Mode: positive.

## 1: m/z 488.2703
strong (>30%): 117.0546 [C5H9O3+]
medium (5-30%): 89.0598 [C4H9O2+] 133.0860 [C6H13O3+] 161.0811 [C7H13O4+] 86.0965 87.0442 [C4H7O2+] 103.0390 [C4H7O3+] 103.0753 [C5H11O2+]
weak (<5%): 147.1016 [C7H15O3+] 131.0703 177.1128 101.0597 435.1598 120.0808 407.1726 109.0648 453.1771 84.0809 488.2693 [precursor] 107.0854 389.1593 95.0492
ID: Likely formula C20H38O12 ([M+NH4]+, ion C20H42NO12+). Likely class: Carboxylic acids and derivatives. Retention 5.6 min.
Candidates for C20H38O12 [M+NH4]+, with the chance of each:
- O=C(O)CCOCCOCCOCCOCCOCCOCCOCCOCCC(=O)O (30%)
- COC(=O)COCCOCCOCCOCCOCCOCCOCCOCC(=O)OC (30%)
- none of these (40%)

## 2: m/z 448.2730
strong (>30%): 126.0220 [C2H8NO3S+] 448.2757 [precursor]
medium (5-30%): 81.0701 [C6H9+] 109.1013 [C8H13+] 95.0857 [C7H11+] 123.1169 [C9H15+] 295.2635 [C19H35O2+] 430.2648 277.2524 [C19H33O+] 137.1327 [C10H17+] 107.0857 [C8H11+] 121.1012 [C9H13+] 93.0700 [C7H9+] 135.1169 [C10H15+] 86.0965 [C5H12N+] 105.0700 [C8H9+] 109.0651 [C7H9O+] 95.0492 [C6H7O+] 133.1014 [C10H13+] 135.0807 [C9H11O+] 108.0116 [C2H6NO2S+]
weak (<5%): 149.0966 [C10H13O+]
ID: Ion formula C22H42NO6S+; adduct and structure open. Retention 6.2 min.

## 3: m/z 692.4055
strong (>30%): 89.0598 [C4H9O2+] 133.0860 [C6H13O3+] 87.0442 [C4H7O2+] 99.0441 [C5H7O2+]
medium (5-30%): 111.0441 [C6H7O2+] 155.0704 [C8H11O3+] 177.1124 [C8H17O4+] 83.0493 [C5H7O+] 125.0598 [C7H9O2+] 131.0703 [C6H11O3+] 173.0809 [C8H13O4+] 86.0966 95.0492 [C6H7O+]
weak (<5%): 137.0598 [C8H9O2+] 129.0548 [C6H9O3+] 675.3798 199.0964 117.0910 113.0597 243.1225 175.0967 120.0809
ID: Likely formula C30H58O16 ([M+NH4]+, ion C30H62NO16+). Retention 4.7 min.

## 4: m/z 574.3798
strong (>30%): 87.0442 [C4H7O2+] 89.0598 [C4H9O2+]
medium (5-30%): 133.0860 [C6H13O3+] 113.0598 [C6H9O2+] 99.0441 [C5H7O2+] 131.0704 [C6H11O3+] 86.0966 95.0492 [C6H7O+] 175.0967 [C8H15O4+] 439.2545 117.0546 [C5H9O3+] 177.1121 [C8H17O4+] 117.0912 [C6H13O2+] 109.0649 [C7H9O+] 157.0862 [C8H13O3+] 574.3743 [precursor]
weak (<5%): 107.0856 [C8H11+] 97.0650 [C6H9O+] 81.0701 [C6H9+] 93.0699 [C7H9+] 120.0808 139.0756 [C8H11O2+]
ID: Likely formula C26H52O12 ([M+NH4]+, ion C26H56NO12+). Retention 6.5 min.
Candidates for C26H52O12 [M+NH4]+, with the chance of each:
- CCCCOCCOCCOCCOCCOCCOCCOCCOCCOCCOCCOC(C)=O (11%)
- none of these (89%)

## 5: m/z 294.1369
strong (>30%): 169.1223 [C10H17O2+] 141.1273 [C9H17O+] 277.1547 126.0219 [C2H8NO3S+]
medium (5-30%): 232.1332 83.0856 [C6H11+]
weak (<5%): 294.1360 [precursor] 123.1168 [C9H15+] 204.1382 190.1224 109.1012 120.0808 276.1249 99.0441 86.0965 151.1119 81.0699 108.0114 110.0714
ID: Likely formula C12H23NO5S ([M+H]+, ion C12H24NO5S+). Likely class: Fatty Acyls. Retention 4.4 min.

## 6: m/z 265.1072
strong (>30%): 149.0234 [C8H5O3+]
medium (5-30%): 207.0653 [C11H11O4+] 265.1071 [precursor] 161.0598 [C10H9O2+]
weak (<5%): 187.1117 [C13H15O+] 189.0546 247.1320 159.1169 145.1012 205.1220 131.0855 173.0964 159.0805 119.0854 105.0699 81.0700 107.0855 161.0962 229.1224 201.1274 93.0699 177.0912
ID: Ion formula C14H17O5+; adduct and structure open. Retention 5.4 min.

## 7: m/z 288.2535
strong (>30%): 288.2535 [precursor] 85.0285 [C4H5O2+]
medium (5-30%): 270.2428 [C16H32NO2+] 229.1436 253.1434
weak (<5%): 235.1331 85.0649 [C5H9O+] 193.0859 99.0441 [C5H7O2+] 155.1432 [C10H19O+] 95.0855 [C7H11+] 104.0706 [C4H10NO2+] 253.1072 221.0815 239.0915 81.0701 [C6H9+] 271.1176 207.1382 175.1118 271.1536 165.0914 193.1225
ID: Ion formula C16H34NO3+; adduct and structure open. Retention 5.8 min.

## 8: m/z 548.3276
strong (>30%): 89.0598 [C4H9O2+] 117.0546 [C5H9O3+] 87.0442 [C4H7O2+] 133.0859 [C6H13O3+]
medium (5-30%): 177.1122 [C8H17O4+] 131.0703 [C6H11O3+] 86.0965 175.0968 [C8H15O4+] 161.0809 [C7H13O4+] 120.0808 103.0754 [C5H11O2+] 113.0597 [C6H9O2+] 247.1448
weak (<5%): 219.1494 147.1015 219.1229 103.0391 99.0441 95.0492 129.1024 84.0808 117.0910
ID: Likely formula C23H46O13 ([M+NH4]+, ion C23H50NO13+). Retention 5.1 min.
Candidates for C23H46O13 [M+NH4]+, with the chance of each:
- COC(=O)COCCOCCOCCOCCOCCOCCOCCOCCOCCOCCO (27%)
- O=C(O)CCOCCOCCOCCOCCOCCOCCOCCOCCOCCOCCO (20%)
- none of these (53%)

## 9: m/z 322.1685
strong (>30%): 197.1537 [C12H21O2+] 169.1588 [C11H21O+]
medium (5-30%): 126.0220 [C2H8NO3S+] 99.0805 [C6H11O+] 137.1325 [C10H17+]
weak (<5%): 95.0856 [C7H11+] 322.1685 [precursor] 97.1013 111.1169 179.1432 81.0701 83.0857 161.1326 109.1012 304.1582 151.1484 108.0114
ID: Ion formula C14H28NO5S+; adduct and structure open. Likely class: Fatty Acyls. Retention 6.5 min.

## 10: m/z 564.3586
strong (>30%): 89.0598 [C4H9O2+] 133.0860 [C6H13O3+]
medium (5-30%): 120.0808 177.1122 [C8H17O4+] 87.0442 [C4H7O2+] 86.0965
weak (<5%): 547.3331 [C24H51O13+] 131.0704 [C6H11O3+] 233.1650 171.1129 129.1022 143.1179 84.0809 221.1387 261.1602 175.0972 318.1815 84.0446 185.1651 136.0761 117.0911 283.1743
ID: Ion formula C24H54NO13+; adduct and structure open. Retention 4.6 min.

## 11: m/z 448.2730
strong (>30%): 126.0220 [C2H8NO3S+] 448.2729 [precursor]
medium (5-30%): 81.0701 [C6H9+] 95.0855 [C7H11+] 109.1012 [C8H13+] 123.1168 [C9H15+] 295.2633 [C19H35O2+] 430.2628 [C22H40NO5S+] 137.1325 [C10H17+] 277.2527 [C19H33O+] 135.1168 [C10H15+] 108.0114 [C2H6NO2S+] 121.1012 [C9H13+] 107.0855 [C8H11+]
weak (<5%): 259.2422 [C19H31+] 149.1326 [C11H17+] 93.0699 [C7H9+] 193.0495 135.0804 305.2477 86.0965 378.2307
ID: Ion formula C22H42NO6S+; adduct and structure open. Retention 5.7 min.

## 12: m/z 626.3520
strong (>30%): 89.0598 [C4H9O2+] 107.0259 [C4H8ClO+] 133.0860 [C6H13O3+] 151.0522 [C6H12ClO2+]
medium (5-30%): 195.0785 [C8H16ClO3+] 177.1123 [C8H17O4+] 87.0442 [C4H7O2+] 86.0966 120.0809 117.0911 [C6H13O2+]
weak (<5%): 609.3283 131.0704 95.0491 116.0710 84.0811 221.1400 84.0447 239.1068 109.0648 136.0756 93.0698 129.1024
ID: Likely formula C26H53ClO13 ([M+NH4]+, ion C26H57ClNO13+). Likely class: Organooxygen compounds. Retention 6.0 min.
Candidates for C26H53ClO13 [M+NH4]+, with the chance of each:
- OCCOCCOCCOCCOCCOCCOCCOCCOCCOCCOCCOCCOCCCl (43%)
- none of these (57%)

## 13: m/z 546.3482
strong (>30%): 89.0598 [C4H9O2+] 133.0860 [C6H13O3+] 86.0965 87.0442 [C4H7O2+]
medium (5-30%): 99.0441 [C5H7O2+] 546.3530 [precursor] 120.0808 177.1124 [C8H17O4+] 131.0703 [C6H11O3+] 129.1021 84.0809 116.0705 103.0390 [C4H7O3+]
weak (<5%): 115.0756 [C6H11O2+] 95.0493 [C6H7O+] 175.0968 [C8H15O4+] 84.0446 113.0598 117.0547 173.1288 109.0648 187.1091
ID: Ion formula C24H52NO12+; adduct and structure open. Retention 5.3 min.

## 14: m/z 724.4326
strong (>30%): 117.0546 [C5H9O3+] 89.0598 [C4H9O2+]
medium (5-30%): 133.0859 [C6H13O3+] 87.0442 [C4H7O2+] 161.0809 [C7H13O4+] 177.1122 [C8H17O4+]
weak (<5%): 131.0703 117.0910 103.0390 103.0753 175.0968 113.0597 86.0965
ID: Likely formula C31H62O17 ([M+NH4]+, ion C31H66NO17+). Likely class: Carboxylic acids and derivatives. Retention 5.6 min.
Candidates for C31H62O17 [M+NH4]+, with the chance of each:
- COC(=O)COCCOCCOCCOCCOCCOCCOCCOCCOCCOCCOCCOCCOCCOCCO (44%)
- O=C(O)CCOCCOCCOCCOCCOCCOCCOCCOCCOCCOCCOCCOCCOCCOCCO (9%)
- none of these (47%)

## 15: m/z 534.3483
strong (>30%): 103.0754 [C5H11O2+] 89.0598 [C4H9O2+] 133.0860 [C6H13O3+] 147.1017 [C7H15O3+]
medium (5-30%): 87.0442 [C4H7O2+] 177.1122 [C8H17O4+] 86.0966 517.3220 [C23H49O12+]
weak (<5%): 117.0910 [C6H13O2+] 131.0704 120.0808 221.1385 103.0392 175.0975 84.0809 129.1021 107.0705 113.0598 283.1758 116.0707 84.0445 109.0650
ID: Ion formula C23H52NO12+; adduct and structure open. Likely class: Organooxygen compounds. Retention 4.8 min.

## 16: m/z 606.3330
strong (>30%): 117.0546 [C5H9O3+] 103.0389 [C4H7O3+] 87.0441 [C4H7O2+] 89.0597 [C4H9O2+]
medium (5-30%): 133.0859 [C6H13O3+] 161.0809 [C7H13O4+] 177.1122 [C8H17O4+] 131.0703 [C6H11O3+] 147.0651 [C6H11O4+]
weak (<5%): 103.0752 [C5H11O2+] 111.0440 86.0965 127.0753 113.0597 95.0491 175.0967 235.1177 239.1489 117.0908 155.0703 195.1229 283.1750
ID: Likely formula C25H48O15 ([M+NH4]+, ion C25H52NO15+). Retention 5.3 min.

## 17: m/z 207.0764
strong (>30%): 207.0764 [precursor] 146.0600 [C9H8NO+]
medium (5-30%): 119.0603 [C7H7N2+] 147.0553 [C8H7N2O+] 134.0600 [C8H8NO+] 121.0760 [C7H9N2+] 135.0553 [C7H7N2O+] 120.0444 [C7H6NO+] 94.0651 [C6H8N+] 92.0494 [C6H6N+] 91.0542 [C7H7+] 132.0444 [C8H6NO+] 106.0651 [C7H8N+] 117.0573 178.0498 [C9H8NO3+] 160.0393 [C9H6NO2+]
weak (<5%): 118.0650 [C8H8N+] 129.0573 128.0494 104.0494 190.0736 95.0491
ID: Likely formula C10H10N2O3 ([M+H]+, ion C10H11N2O3+). Retention 5.1 min.

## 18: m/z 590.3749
strong (>30%): 89.0598 [C4H9O2+] 133.0860 [C6H13O3+] 87.0442 [C4H7O2+]
medium (5-30%): 86.0966 590.3775 [precursor] 177.1124 [C8H17O4+] 131.0704 [C6H11O3+] 99.0441 [C5H7O2+] 120.0808
weak (<5%): 117.0910 175.0972 84.0809 113.0597 115.0754 116.0707 103.0390 95.0493 127.0754 117.0548 129.1022 84.0446 245.1311
ID: Likely formula C26H52O13 ([M+NH4]+, ion C26H56NO13+). Retention 5.4 min.
Candidates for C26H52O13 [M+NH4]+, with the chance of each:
- C=COCCOCCOCCOCCOCCOCCOCCOCCOCCOCCOCCOCCO (25%)
- C=CCOCC(O)COCCOCCOCCOCCOCCOCCOCCOCCOCCOCCO (4%)
- none of these (71%)

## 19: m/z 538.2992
strong (>30%): 89.0598 [C4H9O2+] 107.0258 [C4H8ClO+] 133.0859 [C6H13O3+] 151.0521 [C6H12ClO2+] 195.0783 [C8H16ClO3+]
medium (5-30%): 177.1122 [C8H17O4+] 87.0442 [C4H7O2+] 521.2736 [C22H46ClO11+] 86.0965
weak (<5%): 239.1052 [C10H20ClO4+] 117.0910 [C6H13O2+] 120.0808 131.0703 221.1378 84.0809 129.1023 283.1748 135.0806 95.0492 107.0856 121.0649 109.0650
ID: Likely formula C22H45ClO11 ([M+NH4]+, ion C22H49ClNO11+). Likely class: Organooxygen compounds. Retention 5.7 min.
Candidates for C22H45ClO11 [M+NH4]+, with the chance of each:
- OCCOCCOCCOCCOCCOCCOCCOCCOCCOCCOCCCl (46%)
- none of these (54%)

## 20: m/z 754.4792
strong (>30%): 89.0598 [C4H9O2+] 103.0754 [C5H11O2+] 133.0860 [C6H13O3+]
medium (5-30%): 147.1016 [C7H15O3+] 87.0442 [C4H7O2+] 177.1122 [C8H17O4+] 117.0910 [C6H13O2+]
weak (<5%): 86.0966 131.0703 [C6H11O3+] 175.0969 120.0808 221.1385 84.0810 113.0598 161.1171 107.0706 129.1021 737.4525 754.4793 [precursor] 95.0493
ID: Likely formula C33H68O17 ([M+NH4]+, ion C33H72NO17+). Likely class: Organooxygen compounds. Retention 5.5 min.
Candidates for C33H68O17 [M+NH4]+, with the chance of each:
- COCCOCCOCCOCCOCCOCCOCCOCCOCCOCCOCCOCCOCCOCCOCCOCCO (48%)
- none of these (52%)

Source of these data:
Source given for the study: environmental samples
Acquired on: Q Exactive
Study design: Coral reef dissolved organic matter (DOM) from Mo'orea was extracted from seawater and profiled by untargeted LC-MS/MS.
Method: Q Exactive LC-MS/MS, PPL extract
Setting: coral reef, Mo'orea
Material: seawater DOM (PPL extract)
Title: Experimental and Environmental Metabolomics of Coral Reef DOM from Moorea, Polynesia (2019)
